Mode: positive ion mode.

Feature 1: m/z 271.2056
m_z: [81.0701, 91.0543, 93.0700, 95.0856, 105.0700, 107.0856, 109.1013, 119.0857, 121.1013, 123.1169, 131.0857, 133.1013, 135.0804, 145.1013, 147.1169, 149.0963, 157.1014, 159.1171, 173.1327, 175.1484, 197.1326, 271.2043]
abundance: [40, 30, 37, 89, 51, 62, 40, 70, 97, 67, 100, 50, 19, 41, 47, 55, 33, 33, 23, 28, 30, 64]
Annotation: No annotation. Retention 845 s.

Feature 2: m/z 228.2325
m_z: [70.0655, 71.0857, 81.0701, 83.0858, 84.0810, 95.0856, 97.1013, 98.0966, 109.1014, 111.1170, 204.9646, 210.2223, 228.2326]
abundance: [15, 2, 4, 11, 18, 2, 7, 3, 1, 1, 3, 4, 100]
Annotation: Ion C14H30NO+, likely [M+H]+ of C14H29NO; structure open. Retention 846 s.
Ranked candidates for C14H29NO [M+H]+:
15% N-tetradecylidenehydroxylamine, CCCCCCCCCCCCCC=NO
85% other
Peak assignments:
m/z 228.2326 C14H30NO+ (precursor)
m/z 210.2223 C14H28N+ (loss of H2O)
m/z 111.1170 C8H15+ (loss of C6H15NO)
m/z 109.1014 C8H13+ (loss of C6H17NO)
m/z 98.0966 C6H12N+ (loss of C8H18O)
m/z 97.1013 C7H13+ (loss of C7H17NO)
m/z 95.0856 C7H11+ (loss of C7H19NO)
m/z 84.0810 C5H10N+ (loss of C9H20O)
m/z 83.0858 C6H11+ (loss of C8H19NO)
m/z 81.0701 C6H9+ (loss of C8H21NO)
m/z 71.0857 C5H11+ (loss of C9H19NO)
m/z 70.0655 C4H8N+ (loss of C10H22O)

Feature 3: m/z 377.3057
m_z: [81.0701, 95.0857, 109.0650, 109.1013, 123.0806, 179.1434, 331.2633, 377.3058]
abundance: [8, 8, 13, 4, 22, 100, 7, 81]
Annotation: Ion formula C24H41O3+; adduct and structure open. Retention 849 s.
Peak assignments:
m/z 377.3058 C24H41O3+ (precursor)
m/z 331.2633 C22H35O2+ (loss of C2H6O)
m/z 179.1434 C12H19O+ (loss of C12H22O2)
m/z 123.0806 C8H11O+
m/z 109.1013 C8H13+
m/z 109.0650 C7H9O+
m/z 95.0857 C7H11+
m/z 81.0701 C6H9+

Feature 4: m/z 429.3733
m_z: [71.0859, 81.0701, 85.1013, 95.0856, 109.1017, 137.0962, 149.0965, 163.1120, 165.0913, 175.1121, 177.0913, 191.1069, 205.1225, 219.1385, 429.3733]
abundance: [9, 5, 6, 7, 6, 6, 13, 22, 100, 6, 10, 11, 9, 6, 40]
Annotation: Ion formula C29H49O2+; adduct and structure open. Retention 855 s.
Peak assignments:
m/z 429.3733 C29H49O2+ (precursor)
m/z 219.1385 C14H19O2+
m/z 205.1225 C13H17O2+
m/z 191.1069 C12H15O2+
m/z 177.0913 C11H13O2+
m/z 175.1121 C12H15O+
m/z 165.0913 C10H13O2+
m/z 163.1120 C11H15O+
m/z 149.0965 C10H13O+
m/z 137.0962 C9H13O+
m/z 109.1017 C8H13+
m/z 95.0856 C7H11+
m/z 85.1013 C6H13+
m/z 81.0701 C6H9+
m/z 71.0859 C5H11+

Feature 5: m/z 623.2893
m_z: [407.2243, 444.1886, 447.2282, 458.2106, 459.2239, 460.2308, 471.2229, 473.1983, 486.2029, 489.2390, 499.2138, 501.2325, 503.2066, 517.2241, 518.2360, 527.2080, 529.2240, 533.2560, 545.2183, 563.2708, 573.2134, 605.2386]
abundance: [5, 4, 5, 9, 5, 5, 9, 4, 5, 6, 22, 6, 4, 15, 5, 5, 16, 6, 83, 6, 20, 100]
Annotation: Not annotated. Retention 858 s.

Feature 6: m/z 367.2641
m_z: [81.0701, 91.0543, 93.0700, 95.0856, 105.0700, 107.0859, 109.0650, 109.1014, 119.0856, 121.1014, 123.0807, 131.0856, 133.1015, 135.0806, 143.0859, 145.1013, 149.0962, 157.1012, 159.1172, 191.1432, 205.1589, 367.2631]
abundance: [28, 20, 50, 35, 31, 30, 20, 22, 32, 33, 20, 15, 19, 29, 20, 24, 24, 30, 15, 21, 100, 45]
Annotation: Ion formula C25H35O2+; adduct and structure open. Retention 860 s.
Ranked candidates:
20% CC(C=O)=CC=CC=C(C)C=CC=C(C)C=CC1(O)C(C)(C)CCCC1(C)O as [M+H-H2O]+
8% CC(C=O)=CC=CC=C(C)C=CC=C(C)C1C=C2C(C)(C)CCCC2(C)O1 as [M+H]+
3% 3-hydroxy-12'-apo-beta-carotenal, CC(C=O)=CC=CC=C(C)C=CC=C(C)C=CC1=C(C)CC(O)CC1(C)C as [M+H]+
69% other
Peak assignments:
m/z 367.2631 C25H35O2+ (precursor)
m/z 205.1589 C14H21O+ (loss of C11H14O)
m/z 191.1432 C13H19O+ (loss of C12H16O)
m/z 159.1172 C12H15+
m/z 157.1012 C12H13+
m/z 149.0962 C10H13O+
m/z 145.1013 C11H13+
m/z 143.0859 C11H11+
m/z 135.0806 C9H11O+
m/z 133.1015 C10H13+
m/z 131.0856 C10H11+
m/z 123.0807 C8H11O+
m/z 119.0856 C9H11+
m/z 109.1014 C8H13+
m/z 109.0650 C7H9O+
m/z 107.0859 C8H11+
m/z 105.0700 C8H9+
m/z 95.0856 C7H11+
m/z 93.0700 C7H9+
m/z 91.0543 C7H7+
m/z 81.0701 C6H9+

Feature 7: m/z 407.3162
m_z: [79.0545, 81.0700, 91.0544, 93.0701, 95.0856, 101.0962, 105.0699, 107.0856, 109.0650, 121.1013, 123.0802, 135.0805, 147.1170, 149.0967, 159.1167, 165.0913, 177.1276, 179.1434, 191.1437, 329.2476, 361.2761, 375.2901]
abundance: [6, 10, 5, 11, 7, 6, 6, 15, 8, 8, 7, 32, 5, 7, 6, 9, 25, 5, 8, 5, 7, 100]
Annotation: Ion formula C25H43O4+; adduct and structure open. Retention 871 s.
Peak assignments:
m/z 375.2901 C24H39O3+ (loss of CH4O)
m/z 329.2476 C22H33O2+ (loss of C3H10O2)
m/z 191.1437 C13H19O+
m/z 179.1434 C12H19O+
m/z 177.1276 C12H17O+
m/z 165.0913 C10H13O2+
m/z 159.1167 C12H15+
m/z 149.0967 C10H13O+
m/z 147.1170 C11H15+
m/z 135.0805 C9H11O+
m/z 123.0802 C8H11O+
m/z 109.0650 C7H9O+
m/z 107.0856 C8H11+
m/z 105.0699 C8H9+
m/z 101.0962 C6H13O+
m/z 95.0856 C7H11+
m/z 93.0701 C7H9+
m/z 91.0544 C7H7+
m/z 81.0700 C6H9+
m/z 79.0545 C6H7+

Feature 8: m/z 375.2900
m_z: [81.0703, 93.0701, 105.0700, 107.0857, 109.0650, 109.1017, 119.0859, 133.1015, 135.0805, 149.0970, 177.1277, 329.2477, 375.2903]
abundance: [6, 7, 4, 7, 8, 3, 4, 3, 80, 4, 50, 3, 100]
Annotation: Ion formula C24H39O3+; adduct and structure open. May be an in-source fragment of scan 7. Retention 872 s.
Peak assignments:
m/z 375.2903 C24H39O3+ (precursor)
m/z 329.2477 C22H33O2+ (loss of C2H6O)
m/z 177.1277 C12H17O+ (loss of C12H22O2)
m/z 149.0970 C10H13O+
m/z 135.0805 C9H11O+
m/z 133.1015 C10H13+
m/z 119.0859 C9H11+
m/z 109.1017 C8H13+
m/z 109.0650 C7H9O+
m/z 107.0857 C8H11+
m/z 105.0700 C8H9+
m/z 93.0701 C7H9+
m/z 81.0703 C6H9+

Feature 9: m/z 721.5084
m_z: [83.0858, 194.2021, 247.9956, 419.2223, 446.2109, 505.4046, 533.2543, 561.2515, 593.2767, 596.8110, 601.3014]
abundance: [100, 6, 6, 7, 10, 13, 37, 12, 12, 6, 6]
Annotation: Unknown. Retention 872 s.

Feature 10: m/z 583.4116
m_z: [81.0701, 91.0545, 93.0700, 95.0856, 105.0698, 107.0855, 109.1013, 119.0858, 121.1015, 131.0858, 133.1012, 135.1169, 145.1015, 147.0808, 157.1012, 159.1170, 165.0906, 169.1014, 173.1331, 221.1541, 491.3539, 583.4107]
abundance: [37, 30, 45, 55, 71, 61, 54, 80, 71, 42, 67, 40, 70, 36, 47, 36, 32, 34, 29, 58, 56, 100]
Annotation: No confident match or formula. Retention 875 s.

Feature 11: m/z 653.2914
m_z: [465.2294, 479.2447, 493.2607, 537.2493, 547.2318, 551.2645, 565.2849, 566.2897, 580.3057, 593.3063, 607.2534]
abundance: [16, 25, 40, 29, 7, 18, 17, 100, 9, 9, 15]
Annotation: Unknown. Retention 881 s.

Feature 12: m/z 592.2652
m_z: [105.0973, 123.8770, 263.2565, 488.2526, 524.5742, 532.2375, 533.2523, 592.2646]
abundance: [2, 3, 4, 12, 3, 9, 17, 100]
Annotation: Unknown. Retention 899 s.

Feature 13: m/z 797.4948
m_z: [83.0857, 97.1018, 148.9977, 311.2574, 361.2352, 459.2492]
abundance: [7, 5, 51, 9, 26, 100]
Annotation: No confident match or formula. Retention 901 s.

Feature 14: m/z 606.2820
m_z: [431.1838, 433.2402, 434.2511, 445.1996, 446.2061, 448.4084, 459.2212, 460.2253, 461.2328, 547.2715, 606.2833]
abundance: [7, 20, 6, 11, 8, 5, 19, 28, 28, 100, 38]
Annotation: Not annotated. Retention 902 s.

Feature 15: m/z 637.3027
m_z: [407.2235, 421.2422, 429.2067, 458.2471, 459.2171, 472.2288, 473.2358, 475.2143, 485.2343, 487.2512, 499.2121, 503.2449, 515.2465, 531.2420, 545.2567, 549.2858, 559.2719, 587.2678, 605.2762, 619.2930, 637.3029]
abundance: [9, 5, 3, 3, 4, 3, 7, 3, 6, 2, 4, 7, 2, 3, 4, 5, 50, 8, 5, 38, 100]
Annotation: Ion C37H41N4O6+, likely [M+H]+ of C37H40N4O6; structure open. Class: Tetrapyrroles and derivatives. Retention 905 s.
Peak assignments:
m/z 637.3029 C37H41N4O6+ (precursor)
m/z 619.2930 C37H39N4O5+ (loss of H2O)
m/z 605.2762 C36H37N4O5+ (loss of CH4O)
m/z 587.2678 C36H35N4O4+ (loss of CH6O2)
m/z 559.2719 C35H35N4O3+ (loss of C2H6O3)
m/z 549.2858 C34H37N4O3+ (loss of C3H4O3)
m/z 545.2567 C34H33N4O3+ (loss of C3H8O3)
m/z 531.2420 C33H31N4O3+ (loss of C4H10O3)
m/z 499.2121 C31H31O6+ (loss of C6H10N4)
m/z 487.2512 C32H31N4O+ (loss of C5H10O5)
m/z 472.2288 C33H30NO2+ (loss of C4H11N3O4)

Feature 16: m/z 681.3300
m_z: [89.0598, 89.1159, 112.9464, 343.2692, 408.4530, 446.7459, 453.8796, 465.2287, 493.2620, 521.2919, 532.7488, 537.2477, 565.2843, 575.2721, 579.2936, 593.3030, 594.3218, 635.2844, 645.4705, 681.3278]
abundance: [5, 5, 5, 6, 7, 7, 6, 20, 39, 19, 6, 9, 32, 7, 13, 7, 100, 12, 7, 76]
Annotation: Not annotated. Retention 907 s.

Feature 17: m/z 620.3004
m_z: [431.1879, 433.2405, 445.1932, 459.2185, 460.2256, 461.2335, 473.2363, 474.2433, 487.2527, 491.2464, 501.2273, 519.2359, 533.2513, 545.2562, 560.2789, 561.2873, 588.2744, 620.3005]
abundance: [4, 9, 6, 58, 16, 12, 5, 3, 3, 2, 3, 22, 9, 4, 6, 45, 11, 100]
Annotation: Unassigned. Retention 909 s.

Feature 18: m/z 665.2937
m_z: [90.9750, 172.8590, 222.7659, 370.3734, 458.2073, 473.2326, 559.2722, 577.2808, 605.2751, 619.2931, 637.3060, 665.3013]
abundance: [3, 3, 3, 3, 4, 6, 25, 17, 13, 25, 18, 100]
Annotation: No confident match or formula. Retention 912 s.

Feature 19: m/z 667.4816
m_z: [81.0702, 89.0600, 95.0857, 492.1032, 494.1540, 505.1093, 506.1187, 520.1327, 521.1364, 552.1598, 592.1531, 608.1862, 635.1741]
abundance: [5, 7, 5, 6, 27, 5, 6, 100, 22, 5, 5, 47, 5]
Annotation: Unassigned. Retention 913 s.

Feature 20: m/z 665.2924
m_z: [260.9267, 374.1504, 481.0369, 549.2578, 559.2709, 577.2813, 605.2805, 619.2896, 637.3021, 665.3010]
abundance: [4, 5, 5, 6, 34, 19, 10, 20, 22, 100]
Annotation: No confident match or formula. Retention 914 s.

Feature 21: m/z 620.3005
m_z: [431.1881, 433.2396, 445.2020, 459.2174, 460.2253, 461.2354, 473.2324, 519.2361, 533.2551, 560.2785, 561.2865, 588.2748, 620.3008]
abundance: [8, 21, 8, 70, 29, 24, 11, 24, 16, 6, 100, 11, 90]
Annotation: No confident match or formula. Retention 921 s.

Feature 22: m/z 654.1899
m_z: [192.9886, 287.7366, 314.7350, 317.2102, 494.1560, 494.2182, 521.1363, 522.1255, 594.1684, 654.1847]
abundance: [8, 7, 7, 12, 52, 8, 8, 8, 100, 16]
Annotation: Unknown. Retention 923 s.

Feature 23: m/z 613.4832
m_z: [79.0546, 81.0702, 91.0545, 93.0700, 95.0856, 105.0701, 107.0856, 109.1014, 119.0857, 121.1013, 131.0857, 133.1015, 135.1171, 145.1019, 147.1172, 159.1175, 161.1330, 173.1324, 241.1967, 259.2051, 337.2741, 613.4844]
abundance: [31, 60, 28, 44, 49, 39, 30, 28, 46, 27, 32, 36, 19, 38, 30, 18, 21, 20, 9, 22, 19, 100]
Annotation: Ion C39H65O5+, likely [M+H]+ of C39H64O5; structure open. Class: Glycerolipids. Retention 925 s.
Peak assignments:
m/z 613.4844 C39H65O5+ (precursor)
m/z 337.2741 C21H37O3+
m/z 259.2051 C18H27O+
m/z 173.1324 C13H17+
m/z 161.1330 C12H17+
m/z 159.1175 C12H15+
m/z 147.1172 C11H15+
m/z 145.1019 C11H13+
m/z 135.1171 C10H15+
m/z 133.1015 C10H13+
m/z 131.0857 C10H11+
m/z 119.0857 C9H11+
m/z 109.1014 C8H13+
m/z 107.0856 C8H11+
m/z 105.0701 C8H9+
m/z 95.0856 C7H11+
m/z 93.0700 C7H9+
m/z 91.0545 C7H7+
m/z 81.0702 C6H9+
m/z 79.0546 C6H7+

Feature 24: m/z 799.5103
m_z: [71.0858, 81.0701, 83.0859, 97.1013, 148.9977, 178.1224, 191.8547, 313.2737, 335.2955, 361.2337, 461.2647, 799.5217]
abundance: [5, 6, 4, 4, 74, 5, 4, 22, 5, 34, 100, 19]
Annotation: Unknown. Retention 928 s.

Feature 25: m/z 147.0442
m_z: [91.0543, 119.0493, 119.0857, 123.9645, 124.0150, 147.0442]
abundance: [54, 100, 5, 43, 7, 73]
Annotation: Ion formula C9H7O2+; adduct and structure open. Retention 936 s.
Peak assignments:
m/z 147.0442 C9H7O2+ (precursor)
m/z 119.0493 C8H7O+ (loss of CO)
m/z 91.0543 C7H7+ (loss of C2O2)

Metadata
Organism listed for the study: Solanum lycopersicum
Acquired on: Q Exactive
Extract: methanol-water (1:1)
Method: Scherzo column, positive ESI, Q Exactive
Data set: Tomato Endophyte Positive Mode
Tags: Tomato, Endophyte
MassIVE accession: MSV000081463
